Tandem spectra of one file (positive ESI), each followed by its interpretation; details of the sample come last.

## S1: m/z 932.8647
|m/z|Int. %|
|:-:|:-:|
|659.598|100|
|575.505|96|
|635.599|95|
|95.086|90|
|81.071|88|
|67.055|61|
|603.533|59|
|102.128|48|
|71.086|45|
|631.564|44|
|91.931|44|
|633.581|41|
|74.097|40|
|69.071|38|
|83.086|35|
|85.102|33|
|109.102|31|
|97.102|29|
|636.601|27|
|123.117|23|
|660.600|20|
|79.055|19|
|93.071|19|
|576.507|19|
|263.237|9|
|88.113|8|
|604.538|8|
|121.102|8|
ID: Ion formula C59H114NO6+; adduct and structure open. Retention 17.5 min.
Annotated peaks: 659.598: C43H79O4+ | 635.599: C41H79O4+ | 633.581: C41H77O4+ | 631.564: C41H75O4+ | 603.533: C39H71O4+ | 575.505: C37H67O4+ | 263.237: C18H31O+ | 123.117: C9H15+ | 121.102: C9H13+ | 109.102: C8H13+ | 97.102: C7H13+ | 95.086: C7H11+ | 93.071: C7H9+ | 85.102: C6H13+ | 83.086: C6H11+ | 81.071: C6H9+ | 79.055: C6H7+ | 71.086: C5H11+ | 69.071: C5H9+ | 67.055: C5H7+

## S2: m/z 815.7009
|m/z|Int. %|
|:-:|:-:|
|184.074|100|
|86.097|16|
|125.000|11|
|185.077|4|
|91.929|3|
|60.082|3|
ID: Level 3: SM 42:1;O2 | C47H95N2O6P | [M+H]+. Retention 17.5 min.
Annotated peaks: 184.074: C5H15NO4P+ | 125.000: C2H6O4P+ | 86.097: C5H12N+

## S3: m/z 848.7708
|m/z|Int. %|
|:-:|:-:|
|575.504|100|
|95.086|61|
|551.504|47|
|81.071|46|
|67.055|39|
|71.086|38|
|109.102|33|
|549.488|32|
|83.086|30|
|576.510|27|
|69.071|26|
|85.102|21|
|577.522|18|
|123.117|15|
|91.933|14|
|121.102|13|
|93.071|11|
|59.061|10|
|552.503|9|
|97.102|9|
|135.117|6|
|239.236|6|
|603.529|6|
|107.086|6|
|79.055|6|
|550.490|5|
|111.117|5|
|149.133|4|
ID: triacylglycerol; TG 50:2; C53H98O6; [M+NH4]+. Sum composition; the individual chains are not resolved. Retention 17.5 min.
Annotated peaks: 577.522: C37H69O4+ | 575.504: C37H67O4+ | 552.503: C34H66NO4+ | 551.504: C35H67O4+ | 549.488: C35H65O4+ | 239.236: C16H31O+ | 149.133: C11H17+ | 135.117: C10H15+ | 123.117: C9H15+ | 121.102: C9H13+ | 111.117: C8H15+ | 109.102: C8H13+ | 107.086: C8H11+ | 97.102: C7H13+ | 95.086: C7H11+ | 93.071: C7H9+ | 85.102: C6H13+ | 83.086: C6H11+ | 81.071: C6H9+ | 79.055: C6H7+ | 71.086: C5H11+ | 69.071: C5H9+ | 67.055: C5H7+

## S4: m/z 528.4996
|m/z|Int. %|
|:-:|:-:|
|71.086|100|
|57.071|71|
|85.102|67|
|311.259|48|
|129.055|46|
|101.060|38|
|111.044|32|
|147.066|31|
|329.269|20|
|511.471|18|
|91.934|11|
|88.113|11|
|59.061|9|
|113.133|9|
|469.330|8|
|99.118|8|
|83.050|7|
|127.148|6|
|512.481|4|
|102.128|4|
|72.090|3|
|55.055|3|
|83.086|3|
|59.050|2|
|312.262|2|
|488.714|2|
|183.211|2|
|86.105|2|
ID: Ion formula C32H66NO4+; adduct and structure open. Retention 17.5 min.
Annotated peaks: 511.471: C32H63O4+ | 329.269: C19H37O4+ | 147.066: C6H11O4+ | 129.055: C6H9O3+ | 127.148: C9H19+ | 113.133: C8H17+ | 111.044: C6H7O2+ | 101.060: C5H9O2+ | 99.118: C7H15+ | 85.102: C6H13+ | 83.050: C5H7O+ | 71.086: C5H11+ | 57.071: C4H9+

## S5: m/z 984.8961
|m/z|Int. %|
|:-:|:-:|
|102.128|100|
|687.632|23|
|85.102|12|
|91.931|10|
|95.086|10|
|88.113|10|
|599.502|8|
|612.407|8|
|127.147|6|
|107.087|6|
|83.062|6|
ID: Ion formula C63H118NO6+; adduct and structure open. Class: Glycerolipids. Retention 17.5 min.
Annotated peaks: 687.632: C45H83O4+ | 599.502: C39H67O4+ | 107.087: C8H11+ | 95.086: C7H11+ | 85.102: C6H13+

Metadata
Organism or sample type: Homo sapiens
MS platform: Q-Exactive
Study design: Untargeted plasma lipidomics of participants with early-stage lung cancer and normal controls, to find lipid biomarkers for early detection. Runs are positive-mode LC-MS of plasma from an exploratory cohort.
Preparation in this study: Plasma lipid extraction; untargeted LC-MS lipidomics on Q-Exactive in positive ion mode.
Method: positive mode LC-MS, Q-Exactive
Clinical group: early-stage lung cancer
Material: plasma
Dataset: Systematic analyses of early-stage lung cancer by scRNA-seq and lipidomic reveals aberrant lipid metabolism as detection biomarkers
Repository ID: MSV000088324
